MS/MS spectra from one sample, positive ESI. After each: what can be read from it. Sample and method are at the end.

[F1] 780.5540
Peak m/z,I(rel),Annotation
184.073,100,
196.073,33,C6H15NO4P+
780.552,14,C44H79NO8P+ (precursor)
264.269,5,C18H34N+
86.097,4,C5H12N+
What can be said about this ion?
Lipid: PC 36:5 (C44H78NO8P, [M+H]+). Retention time: 963 s.

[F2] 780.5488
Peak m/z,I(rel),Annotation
184.073,100,
196.073,35,C6H15NO4P+
780.549,13,C44H79NO8P+ (precursor)
86.096,4,C5H12N+
What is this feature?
Level 3: PC 36:5 | C44H78NO8P | [M+H]+. Retention time: 987 s.

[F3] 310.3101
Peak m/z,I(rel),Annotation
310.310,100,C20H40NO+ (precursor)
83.085,17,C6H11+
97.102,16,C7H13+
95.085,11,C7H11+
121.101,8,C9H13+
109.101,7,C8H13+
135.117,5,C10H15+
Identity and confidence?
Ion formula C20H40NO+; adduct and structure open. Retention time: 1040 s.

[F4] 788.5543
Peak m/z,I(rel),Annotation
184.073,100,
788.554,18,C44H80NNaO7P+ (precursor)
86.096,8,C5H12N+
What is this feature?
Ion formula C44H80NNaO7P+; adduct and structure open. Class: Glycerophospholipids. This ion alone may not settle the call. Retention time: 1087 s.

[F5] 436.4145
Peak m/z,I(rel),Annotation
156.174,100,C10H22N+
436.413,54,C28H54NO2+ (precursor)
174.185,19,C10H24NO+
418.403,14,C28H52NO+ (H2O lost)
83.085,6,C6H11+
97.101,5,C7H13+
Which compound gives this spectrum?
Ion formula C28H54NO2+; adduct and structure open. Retention time: 1096 s.

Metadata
Species: Orbicella faveolata
MS platform: impact II
Preparation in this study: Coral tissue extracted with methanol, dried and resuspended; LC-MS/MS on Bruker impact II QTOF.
This injection: time: Fall; treatment: amoxicillin and epoxy; health: healthy (SCTLD absent); setting: ECA; material: coral tissue extract
Project: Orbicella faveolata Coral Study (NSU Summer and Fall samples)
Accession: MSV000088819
